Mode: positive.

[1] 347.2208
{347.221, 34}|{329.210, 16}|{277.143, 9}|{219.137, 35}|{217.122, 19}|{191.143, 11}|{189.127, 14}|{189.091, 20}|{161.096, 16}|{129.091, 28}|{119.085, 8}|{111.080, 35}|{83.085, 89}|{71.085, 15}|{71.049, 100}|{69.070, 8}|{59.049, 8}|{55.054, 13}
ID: Ion formula C21H31O4+; adduct and structure open. Estimated probability 0.99. Eluted at 4.8 min.
Peak formulas, by exact mass: 347.221 precursor; 329.210 C21H29O3+ (H2O lost); 277.143 C16H21O4+ (C5H10 lost); 219.137 C14H19O2+; 217.122 C14H17O2+; 191.143 C13H19O+; 189.127 C13H17O+; 189.091 C12H13O2+; 161.096 C11H13O+; 129.091 C7H13O2+; 119.085 C9H11+; 111.080 C7H11O+; 83.085 C6H11+; 71.085 C5H11+; 71.049 C4H7O+; 69.070 C5H9+; 59.049 C3H7O+; 55.054 C4H7+

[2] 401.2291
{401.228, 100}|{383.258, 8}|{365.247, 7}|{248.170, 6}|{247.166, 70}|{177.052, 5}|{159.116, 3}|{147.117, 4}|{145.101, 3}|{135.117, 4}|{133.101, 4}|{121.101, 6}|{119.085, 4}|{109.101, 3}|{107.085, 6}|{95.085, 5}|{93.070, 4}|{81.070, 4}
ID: C22H34NaO5+; most likely C22H34O5 as [M+Na]+. No structure assigned. Estimated probability 0.96. Eluted at 4.8 min.
Peak formulas, by exact mass: 401.228 precursor; 247.166 C14H24NaO2+; 177.052 C8H10NaO3+; 159.116 C12H15+; 147.117 C11H15+; 135.117 C10H15+; 133.101 C10H13+; 119.085 C9H11+; 109.101 C8H13+; 107.085 C8H11+; 95.085 C7H11+; 93.070 C7H9+; 81.070 C6H9+

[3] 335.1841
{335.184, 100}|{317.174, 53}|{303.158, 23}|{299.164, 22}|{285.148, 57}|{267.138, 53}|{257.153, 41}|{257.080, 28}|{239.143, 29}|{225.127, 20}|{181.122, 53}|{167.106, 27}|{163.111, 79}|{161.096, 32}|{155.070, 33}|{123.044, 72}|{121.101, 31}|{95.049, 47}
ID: Precursor ion composition C19H27O5+; no structure assigned. Eluted at 4.8 min.
Peak formulas, by exact mass: 335.184 precursor; 317.174 C19H25O4+ (H2O lost); 303.158 C18H23O4+ (CH4O lost); 299.164 C19H23O3+ (2 H2O lost); 285.148 C18H21O3+ (CH6O2 lost); 267.138 C18H19O2+ (CH8O3 lost); 257.153 C17H21O2+ (C2H6O3 lost); 239.143 C17H19O+ (C2H8O4 lost); 225.127 C16H17O+; 181.122 C11H17O2+; 167.106 C10H15O2+; 163.111 C11H15O+; 161.096 C11H13O+; 155.070 C8H11O3+; 123.044 C7H7O2+; 95.049 C6H7O+

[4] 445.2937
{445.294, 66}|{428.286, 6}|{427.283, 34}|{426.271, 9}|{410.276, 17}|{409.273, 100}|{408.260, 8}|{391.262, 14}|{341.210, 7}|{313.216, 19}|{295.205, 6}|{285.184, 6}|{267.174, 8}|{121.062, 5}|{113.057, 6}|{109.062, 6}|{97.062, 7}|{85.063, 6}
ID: C27H41O5+; most likely C27H40O5 as [M+H]+. No structure assigned. Estimated probability 0.90. Eluted at 4.8 min.
Peak formulas, by exact mass: 445.294 precursor; 427.283 C27H39O4+ (H2O lost); 409.273 C27H37O3+ (2 H2O lost); 391.262 C27H35O2+ (3 H2O lost); 341.210 C22H29O3+; 313.216 C21H29O2+; 295.205 C21H27O+; 285.184 C19H25O2+; 267.174 C19H23O+

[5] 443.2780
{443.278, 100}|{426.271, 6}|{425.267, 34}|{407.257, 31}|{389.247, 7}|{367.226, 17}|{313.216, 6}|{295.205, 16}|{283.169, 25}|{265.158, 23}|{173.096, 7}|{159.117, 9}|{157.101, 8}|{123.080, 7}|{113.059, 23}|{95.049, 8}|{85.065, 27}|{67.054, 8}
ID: Ion formula C27H39O5+; adduct and structure open. Estimated probability 1.00. Eluted at 4.8 min.
Peak formulas, by exact mass: 443.278 precursor; 425.267 C27H37O4+ (H2O lost); 407.257 C27H35O3+ (2 H2O lost); 389.247 C27H33O2+ (3 H2O lost); 367.226 C24H31O3+ (C3H8O2 lost); 313.216 C21H29O2+; 295.205 C21H27O+; 283.169 C19H23O2+; 265.158 C19H21O+; 173.096 C12H13O+; 159.117 C12H15+; 157.101 C12H13+; 123.080 C8H11O+; 113.059 C6H9O2+; 95.049 C6H7O+; 85.065 C5H9O+; 67.054 C5H7+

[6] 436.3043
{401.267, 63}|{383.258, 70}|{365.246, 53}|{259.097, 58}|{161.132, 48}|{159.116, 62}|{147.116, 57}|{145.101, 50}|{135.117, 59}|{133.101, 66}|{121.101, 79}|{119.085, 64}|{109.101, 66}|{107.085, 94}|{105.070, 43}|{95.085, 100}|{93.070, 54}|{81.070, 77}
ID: C25H42NO5+; most likely C25H38O5 as [M+NH4]+. No structure assigned. Class: Prenol lipids. Estimated probability 0.97. Eluted at 4.8 min.
Peak formulas, by exact mass: 401.267 C25H37O4+ (H2O + NH3 lost); 383.258 C25H35O3+ (2 H2O + NH3 lost); 365.246 C25H33O2+ (H9NO3 lost); 161.132 C12H17+; 159.116 C12H15+; 147.116 C11H15+; 145.101 C11H13+; 135.117 C10H15+; 133.101 C10H13+; 119.085 C9H11+; 109.101 C8H13+; 107.085 C8H11+; 105.070 C8H9+; 95.085 C7H11+; 93.070 C7H9+; 81.070 C6H9+

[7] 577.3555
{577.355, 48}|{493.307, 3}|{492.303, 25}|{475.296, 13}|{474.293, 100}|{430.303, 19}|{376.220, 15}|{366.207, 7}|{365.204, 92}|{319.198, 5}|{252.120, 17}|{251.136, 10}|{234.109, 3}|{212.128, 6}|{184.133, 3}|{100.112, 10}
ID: C28H50N4NaO7+; most likely C28H50N4O7 as [M+Na]+. No structure assigned. Estimated probability 0.94. Eluted at 4.8 min.
Peak formulas, by exact mass: 577.355 precursor; 492.303 C24H43N3NaO6+ (C4H7NO lost); 474.293 C24H41N3NaO5+; 430.303 C23H41N3NaO3+; 376.220 C18H31N3NaO4+; 252.120 C11H19NNaO4+; 251.136 C11H20N2NaO3+; 212.128 C11H18NO3+; 100.112 C6H14N+

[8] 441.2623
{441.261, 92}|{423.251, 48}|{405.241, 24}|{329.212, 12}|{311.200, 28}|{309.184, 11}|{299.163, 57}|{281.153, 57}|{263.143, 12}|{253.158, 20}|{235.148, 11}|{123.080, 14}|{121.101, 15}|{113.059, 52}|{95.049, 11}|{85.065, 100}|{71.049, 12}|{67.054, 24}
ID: Ion formula C27H37O5+; adduct and structure open. Estimated probability 1.00. Eluted at 4.8 min.
Peak formulas, by exact mass: 441.261 precursor; 423.251 C27H35O4+ (H2O lost); 405.241 C27H33O3+ (2 H2O lost); 329.212 C21H29O3+; 311.200 C21H27O2+; 309.184 C21H25O2+; 299.163 C19H23O3+; 281.153 C19H21O2+; 263.143 C19H19O+; 253.158 C18H21O+; 235.148 C18H19+; 123.080 C8H11O+; 113.059 C6H9O2+; 95.049 C6H7O+; 85.065 C5H9O+; 71.049 C4H7O+; 67.054 C5H7+

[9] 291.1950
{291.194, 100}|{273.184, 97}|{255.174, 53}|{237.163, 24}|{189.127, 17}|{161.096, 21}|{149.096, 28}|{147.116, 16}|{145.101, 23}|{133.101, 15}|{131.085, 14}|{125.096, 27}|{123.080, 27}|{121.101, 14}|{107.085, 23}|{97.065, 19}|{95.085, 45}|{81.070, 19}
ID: Ion formula C18H27O3+; adduct and structure open. Estimated probability 1.00. Eluted at 4.8 min.
Candidates for C18H26O3 [M+H]+, with the chance of each: Ecklonialactone A, CCC1OC(=O)CCCCC=CCC=CC2C1CC1OC12, p=0.15; cymatherelactone, CCC1OC(=O)CCCCC=CC2C(CC3OC32)C2CC12, p=0.03; none of these, p=0.82
Peak formulas, by exact mass: 291.194 precursor; 273.184 C18H25O2+ (H2O lost); 255.174 C18H23O+ (2 H2O lost); 237.163 C18H21+ (3 H2O lost); 189.127 C13H17O+; 161.096 C11H13O+; 149.096 C10H13O+; 147.116 C11H15+; 145.101 C11H13+; 133.101 C10H13+; 131.085 C10H11+; 125.096 C8H13O+; 123.080 C8H11O+; 107.085 C8H11+; 97.065 C6H9O+; 95.085 C7H11+; 81.070 C6H9+

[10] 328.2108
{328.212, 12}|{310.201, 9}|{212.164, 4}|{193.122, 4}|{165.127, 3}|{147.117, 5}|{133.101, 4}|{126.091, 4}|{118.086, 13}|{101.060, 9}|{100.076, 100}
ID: Ion formula C17H30NO5+; adduct and structure open. Estimated probability 0.98. Eluted at 4.8 min.
Peak formulas, by exact mass: 328.212 precursor; 310.201 C17H28NO4+ (H2O lost); 212.164 C12H22NO2+; 147.117 C11H15+; 126.091 C7H12NO+; 118.086 C5H12NO2+; 101.060 C5H9O2+; 100.076 C5H10NO+

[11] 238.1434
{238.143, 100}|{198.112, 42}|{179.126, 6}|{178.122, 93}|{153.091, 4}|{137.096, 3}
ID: Ion formula C13H20NO3+; adduct and structure open. Estimated probability 1.00. Eluted at 4.8 min.
Peak formulas, by exact mass: 238.143 precursor; 198.112 C10H16NO3+ (C3H4 lost); 178.122 C11H16NO+ (C2H4O2 lost)

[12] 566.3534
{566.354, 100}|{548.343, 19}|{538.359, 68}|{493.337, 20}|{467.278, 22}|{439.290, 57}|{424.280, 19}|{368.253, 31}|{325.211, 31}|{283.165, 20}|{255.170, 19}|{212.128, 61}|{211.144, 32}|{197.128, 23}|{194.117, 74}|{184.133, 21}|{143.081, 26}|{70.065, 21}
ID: C28H48N5O7+; most likely C28H47N5O7 as [M+H]+. No structure assigned. Class: Peptidomimetics. Estimated probability 1.00. Eluted at 4.9 min.
Candidates for C28H47N5O7 [M+H]+, with the chance of each: CCC(C)C1NC(=O)C2CCCN2C(=O)C(CC(C)C)OC(=O)CCNC(=O)C(C)NC(=O)C(C(C)C)NC1=O, p=0.43; CCC(C)C1NC(=O)C2CCCN2C(=O)C(C(C)CC)OC(=O)CCNC(=O)C(C)NC(=O)C(C(C)C)NC1=O, p=0.05; none of these, p=0.52
Peak formulas, by exact mass: 566.354 precursor; 548.343 C28H46N5O6+ (H2O lost); 538.359 C27H48N5O6+ (CO lost); 493.337 C26H45N4O5+ (C2H3NO2 lost); 467.278 C27H37N3O4+•; 439.290 C22H39N4O5+; 424.280 C22H38N3O5+; 368.253 C19H34N3O4+; 325.211 C17H29N2O4+; 283.165 C14H23N2O4+; 255.170 C13H23N2O3+; 212.128 C11H18NO3+; 211.144 C11H19N2O2+; 197.128 C10H17N2O2+; 194.117 C11H16NO2+; 184.133 C10H18NO2+; 143.081 C6H11N2O2+; 70.065 C4H8N+

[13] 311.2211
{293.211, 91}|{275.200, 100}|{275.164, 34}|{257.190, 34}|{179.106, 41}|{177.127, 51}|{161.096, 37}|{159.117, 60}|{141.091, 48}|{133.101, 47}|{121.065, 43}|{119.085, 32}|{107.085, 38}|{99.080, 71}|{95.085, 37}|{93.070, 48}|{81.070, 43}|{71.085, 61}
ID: Ion formula C18H31O4+; adduct and structure open. Estimated probability 1.00. Eluted at 4.9 min.
Peak formulas, by exact mass: 293.211 C18H29O3+ (H2O lost); 275.200 C18H27O2+ (2 H2O lost); 257.190 C18H25O+ (3 H2O lost); 179.106 C11H15O2+; 177.127 C12H17O+; 161.096 C11H13O+; 159.117 C12H15+; 141.091 C8H13O2+; 133.101 C10H13+; 121.065 C8H9O+; 119.085 C9H11+; 107.085 C8H11+; 99.080 C6H11O+; 95.085 C7H11+; 93.070 C7H9+; 81.070 C6H9+; 71.085 C5H11+

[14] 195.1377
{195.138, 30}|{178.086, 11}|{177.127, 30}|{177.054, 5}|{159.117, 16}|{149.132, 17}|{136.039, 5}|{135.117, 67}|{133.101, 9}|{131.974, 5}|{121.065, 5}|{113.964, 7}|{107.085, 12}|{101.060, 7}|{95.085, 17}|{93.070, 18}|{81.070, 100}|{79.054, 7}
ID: Ion formula C12H19O2+; adduct and structure open. Class: Lactones. Estimated probability 1.00. Eluted at 4.9 min.
Peak formulas, by exact mass: 195.138 precursor; 177.127 C12H17O+ (H2O lost); 159.117 C12H15+ (2 H2O lost); 149.132 C11H17+ (CH2O2 lost); 135.117 C10H15+ (C2H4O2 lost); 133.101 C10H13+ (C2H6O2 lost); 121.065 C8H9O+ (C4H10O lost); 107.085 C8H11+ (C4H8O2 lost); 101.060 C5H9O2+ (C7H10 lost); 95.085 C7H11+; 93.070 C7H9+; 81.070 C6H9+; 79.054 C6H7+

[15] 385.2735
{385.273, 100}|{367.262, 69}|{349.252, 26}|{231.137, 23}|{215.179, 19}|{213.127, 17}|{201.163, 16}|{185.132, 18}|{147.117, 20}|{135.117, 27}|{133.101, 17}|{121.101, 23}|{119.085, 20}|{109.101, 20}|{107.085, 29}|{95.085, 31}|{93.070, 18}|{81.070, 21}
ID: Ion formula C25H37O3+; adduct and structure open. Estimated probability 1.00. Eluted at 4.9 min.
Peak formulas, by exact mass: 385.273 precursor; 367.262 C25H35O2+ (H2O lost); 349.252 C25H33O+ (2 H2O lost); 231.137 C15H19O2+; 215.179 C16H23+; 213.127 C15H17O+; 201.163 C15H21+; 185.132 C14H17+; 147.117 C11H15+; 135.117 C10H15+; 133.101 C10H13+; 119.085 C9H11+; 109.101 C8H13+; 107.085 C8H11+; 95.085 C7H11+; 93.070 C7H9+; 81.070 C6H9+

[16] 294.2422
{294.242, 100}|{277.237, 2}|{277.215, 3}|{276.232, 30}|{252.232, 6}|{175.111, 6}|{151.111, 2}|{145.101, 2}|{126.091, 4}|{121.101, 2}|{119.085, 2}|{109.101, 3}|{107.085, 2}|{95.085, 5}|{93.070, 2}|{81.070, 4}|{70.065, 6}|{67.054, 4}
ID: Ion formula C18H32NO2+; adduct and structure open. Estimated probability 1.00. Eluted at 4.9 min.
Peak formulas, by exact mass: 294.242 precursor; 277.215 C18H29O2+ (NH3 lost); 276.232 C18H30NO+ (H2O lost); 252.232 C16H30NO+ (C2H2O lost); 151.111 C10H15O+; 145.101 C11H13+; 126.091 C7H12NO+; 119.085 C9H11+; 109.101 C8H13+; 107.085 C8H11+; 95.085 C7H11+; 93.070 C7H9+; 81.070 C6H9+; 70.065 C4H8N+; 67.054 C5H7+

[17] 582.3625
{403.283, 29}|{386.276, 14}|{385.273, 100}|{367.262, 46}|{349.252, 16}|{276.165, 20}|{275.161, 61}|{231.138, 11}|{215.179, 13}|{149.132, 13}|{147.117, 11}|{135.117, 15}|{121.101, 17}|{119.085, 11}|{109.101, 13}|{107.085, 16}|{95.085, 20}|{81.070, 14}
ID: C31H52NO9+; most likely C31H48O9 as [M+NH4]+. No structure assigned. Estimated probability 0.92. Eluted at 4.9 min.
Peak formulas, by exact mass: 403.283 C25H39O4+; 385.273 C25H37O3+; 231.138 C15H19O2+; 215.179 C16H23+; 149.132 C11H17+; 147.117 C11H15+; 135.117 C10H15+; 119.085 C9H11+; 109.101 C8H13+; 107.085 C8H11+; 95.085 C7H11+; 81.070 C6H9+

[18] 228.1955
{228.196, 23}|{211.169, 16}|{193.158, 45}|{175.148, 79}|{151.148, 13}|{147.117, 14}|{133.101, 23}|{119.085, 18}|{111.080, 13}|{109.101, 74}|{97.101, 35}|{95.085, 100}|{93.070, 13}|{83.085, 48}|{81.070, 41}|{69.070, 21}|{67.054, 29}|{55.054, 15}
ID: Ion formula C13H26NO2+; adduct and structure open. Class: Fatty Acyls. Estimated probability 1.00. Eluted at 4.9 min.
Peak formulas, by exact mass: 228.196 precursor; 211.169 C13H23O2+ (NH3 lost); 193.158 C13H21O+ (H2O + NH3 lost); 175.148 C13H19+ (2 H2O + NH3 lost); 151.148 C11H19+ (C2H7NO2 lost); 147.117 C11H15+ (C2H11NO2 lost); 133.101 C10H13+ (C3H13NO2 lost); 119.085 C9H11+; 111.080 C7H11O+; 109.101 C8H13+; 97.101 C7H13+; 95.085 C7H11+; 93.070 C7H9+; 83.085 C6H11+; 81.070 C6H9+; 69.070 C5H9+; 67.054 C5H7+; 55.054 C4H7+

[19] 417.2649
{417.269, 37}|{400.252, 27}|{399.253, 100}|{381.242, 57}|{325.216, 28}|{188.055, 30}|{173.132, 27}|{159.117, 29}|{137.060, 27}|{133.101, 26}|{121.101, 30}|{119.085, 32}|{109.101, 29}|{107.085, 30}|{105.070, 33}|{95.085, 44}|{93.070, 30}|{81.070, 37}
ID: Ion formula C25H37O5+; adduct and structure open. Estimated probability 1.00. Eluted at 4.9 min.
Peak formulas, by exact mass: 399.253 C25H35O4+ (H2O lost); 381.242 C25H33O3+ (2 H2O lost); 325.216 C22H29O2+ (C3H8O3 lost); 173.132 C13H17+; 159.117 C12H15+; 137.060 C8H9O2+; 133.101 C10H13+; 119.085 C9H11+; 109.101 C8H13+; 107.085 C8H11+; 105.070 C8H9+; 95.085 C7H11+; 93.070 C7H9+; 81.070 C6H9+

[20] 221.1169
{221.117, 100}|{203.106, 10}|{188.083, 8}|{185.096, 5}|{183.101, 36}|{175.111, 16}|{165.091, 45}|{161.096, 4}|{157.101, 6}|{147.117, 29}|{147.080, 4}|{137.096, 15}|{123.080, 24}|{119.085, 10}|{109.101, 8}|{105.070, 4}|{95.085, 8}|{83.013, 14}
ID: Ion formula C13H17O3+; adduct and structure open. Estimated probability 1.00. Eluted at 4.9 min.
Peak formulas, by exact mass: 221.117 precursor; 203.106 C13H15O2+ (H2O lost); 188.083 C12H12O2+•; 185.096 C13H13O+ (2 H2O lost); 183.101 C10H15O3+ (C3H2 lost); 175.111 C12H15O+ (CH2O2 lost); 165.091 C10H13O2+ (C3H4O lost); 161.096 C11H13O+ (C2H4O2 lost); 157.101 C12H13+ (CH2O2 + H2O lost); 147.117 C11H15+ (C2H2O3 lost); 147.080 C10H11O+ (C3H6O2 lost); 137.096 C9H13O+ (C4H4O2 lost); 123.080 C8H11O+ (C5H6O2 lost); 119.085 C9H11+; 109.101 C8H13+; 105.070 C8H9+; 95.085 C7H11+; 83.013 C4H3O2+

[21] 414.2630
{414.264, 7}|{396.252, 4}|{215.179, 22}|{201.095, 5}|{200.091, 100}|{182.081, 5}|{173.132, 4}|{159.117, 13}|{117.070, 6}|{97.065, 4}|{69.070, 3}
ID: Ion formula C25H36NO4+; adduct and structure open. Estimated probability 1.00. Eluted at 4.9 min.
Peak formulas, by exact mass: 414.264 precursor; 215.179 C16H23+; 200.091 C9H14NO4+; 182.081 C9H12NO3+; 173.132 C13H17+; 159.117 C12H15+; 117.070 C9H9+; 97.065 C6H9O+

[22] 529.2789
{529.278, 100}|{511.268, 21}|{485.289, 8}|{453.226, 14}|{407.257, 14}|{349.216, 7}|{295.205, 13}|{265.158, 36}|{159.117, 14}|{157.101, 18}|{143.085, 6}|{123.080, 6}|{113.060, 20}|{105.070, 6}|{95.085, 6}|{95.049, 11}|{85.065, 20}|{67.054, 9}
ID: Ion formula C30H41O8+; adduct and structure open. Estimated probability 0.97. Eluted at 5.0 min.
Peak formulas, by exact mass: 529.278 precursor; 511.268 C30H39O7+ (H2O lost); 485.289 C29H41O6+ (CO2 lost); 453.226 C27H33O6+ (C3H8O2 lost); 407.257 C27H35O3+; 349.216 C24H29O2+; 295.205 C21H27O+; 265.158 C19H21O+; 159.117 C12H15+; 157.101 C12H13+; 143.085 C11H11+; 123.080 C8H11O+; 113.060 C6H9O2+; 105.070 C8H9+; 95.085 C7H11+; 95.049 C6H7O+; 85.065 C5H9O+; 67.054 C5H7+

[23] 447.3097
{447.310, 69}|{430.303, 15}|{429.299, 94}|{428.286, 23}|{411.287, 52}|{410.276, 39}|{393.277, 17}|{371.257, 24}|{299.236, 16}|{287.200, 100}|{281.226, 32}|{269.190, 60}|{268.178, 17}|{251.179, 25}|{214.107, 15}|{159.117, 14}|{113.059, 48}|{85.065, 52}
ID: Ion formula C27H43O5+; adduct and structure open. Class: Steroids and steroid derivatives. Estimated probability 1.00. Eluted at 5.0 min.
Peak formulas, by exact mass: 447.310 precursor; 429.299 C27H41O4+ (H2O lost); 411.287 C27H39O3+ (2 H2O lost); 393.277 C27H37O2+ (3 H2O lost); 371.257 C24H35O3+ (C3H8O2 lost); 299.236 C21H31O+; 287.200 C19H27O2+; 281.226 C21H29+; 269.190 C19H25O+; 159.117 C12H15+; 113.059 C6H9O2+; 85.065 C5H9O+

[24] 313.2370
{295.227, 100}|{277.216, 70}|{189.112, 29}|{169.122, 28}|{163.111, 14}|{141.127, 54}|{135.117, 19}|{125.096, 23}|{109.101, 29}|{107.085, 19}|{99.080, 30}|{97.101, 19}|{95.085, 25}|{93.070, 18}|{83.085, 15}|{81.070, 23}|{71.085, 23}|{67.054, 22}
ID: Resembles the [M+H-H2O]+ spectrum of FA 18:2;O3 (m/z 311.2217); the precursor differs by +H2. Ion formula C18H33O4+. Treat the relationship as a lead only. Eluted at 5.0 min.
Peak formulas, by exact mass: 295.227 C18H31O3+ (H2O lost); 277.216 C18H29O2+ (2 H2O lost); 163.111 C11H15O+; 135.117 C10H15+; 125.096 C8H13O+; 109.101 C8H13+; 107.085 C8H11+; 99.080 C6H11O+; 97.101 C7H13+; 95.085 C7H11+; 93.070 C7H9+; 83.085 C6H11+; 81.070 C6H9+; 71.085 C5H11+; 67.054 C5H7+

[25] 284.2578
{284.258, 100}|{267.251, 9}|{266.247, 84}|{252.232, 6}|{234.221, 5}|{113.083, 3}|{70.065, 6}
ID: C17H34NO2+; most likely C17H33NO2 as [M+H]+. No structure assigned. Estimated probability 0.94. Eluted at 5.0 min.
Peak formulas, by exact mass: 284.258 precursor; 266.247 C17H32NO+ (H2O lost); 252.232 C16H30NO+ (CH4O lost); 234.221 C16H28N+ (CH6O2 lost); 70.065 C4H8N+

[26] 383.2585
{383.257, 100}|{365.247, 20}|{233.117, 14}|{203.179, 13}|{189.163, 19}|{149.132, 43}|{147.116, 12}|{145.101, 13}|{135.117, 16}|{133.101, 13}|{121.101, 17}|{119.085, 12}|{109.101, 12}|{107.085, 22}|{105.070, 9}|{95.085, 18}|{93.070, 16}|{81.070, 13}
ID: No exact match. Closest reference: terpestacin, CC1=CCC2(C)C(=O)C(O)=C(C(C)CO)C2CC=C(C)C(O)CCC(C)=CCC1 ([M+H-H2O]+ 385.2737), shifted by -2.0157 (-H2). Ion formula C25H35O3+. Treat the relationship as a lead only. Eluted at 5.0 min.
Peak formulas, by exact mass: 383.257 precursor; 365.247 C25H33O2+ (H2O lost); 189.163 C14H21+; 149.132 C11H17+; 147.116 C11H15+; 145.101 C11H13+; 135.117 C10H15+; 133.101 C10H13+; 119.085 C9H11+; 109.101 C8H13+; 107.085 C8H11+; 105.070 C8H9+; 95.085 C7H11+; 93.070 C7H9+; 81.070 C6H9+

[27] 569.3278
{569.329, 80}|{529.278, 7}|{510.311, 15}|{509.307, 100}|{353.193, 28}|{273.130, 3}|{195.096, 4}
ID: C28H50NaO10+; most likely C28H50O10 as [M+Na]+. No structure assigned. Class: Prenol lipids. Estimated probability 0.99. Eluted at 5.0 min.
Candidates for C28H50O10 [M+Na]+, with the chance of each: Cosmosporaside H, CC(=O)OC(CC(O)C(C)(O)CCC=C(C)C)C(C)=CCOC(C(O)CO)C(O)C(CO)OCC=C(C)C, p=0.18; none of these, p=0.82
Peak formulas, by exact mass: 569.329 precursor; 509.307 C26H46NaO8+ (C2H4O2 lost); 353.193 C17H30NaO6+

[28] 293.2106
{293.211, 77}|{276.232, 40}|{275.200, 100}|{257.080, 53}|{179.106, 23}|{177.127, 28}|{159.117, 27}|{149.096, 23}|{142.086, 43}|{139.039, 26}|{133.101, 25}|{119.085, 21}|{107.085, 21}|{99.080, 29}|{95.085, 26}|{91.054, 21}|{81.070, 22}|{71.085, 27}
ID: Ion formula C18H29O3+; adduct and structure open. Estimated probability 1.00. Eluted at 5.0 min.
Peak formulas, by exact mass: 293.211 precursor; 275.200 C18H27O2+ (H2O lost); 179.106 C11H15O2+; 177.127 C12H17O+; 159.117 C12H15+; 149.096 C10H13O+; 139.039 C7H7O3+; 133.101 C10H13+; 119.085 C9H11+; 107.085 C8H11+; 99.080 C6H11O+; 95.085 C7H11+; 91.054 C7H7+; 81.070 C6H9+; 71.085 C5H11+

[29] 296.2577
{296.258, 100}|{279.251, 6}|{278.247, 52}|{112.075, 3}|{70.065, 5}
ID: Ion formula C18H34NO2+; adduct and structure open. Estimated probability 1.00. Eluted at 5.0 min.
Peak formulas, by exact mass: 296.258 precursor; 278.247 C18H32NO+ (H2O lost); 112.075 C6H10NO+; 70.065 C4H8N+

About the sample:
Source: Alternaria
Mass spectrometer: Q Exactive
Run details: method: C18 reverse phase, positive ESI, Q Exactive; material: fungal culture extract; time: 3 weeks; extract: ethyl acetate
Data set: Chemical and Genetic Fungal Diversity
Keywords: LCMS, ALTERNARIA
Accession: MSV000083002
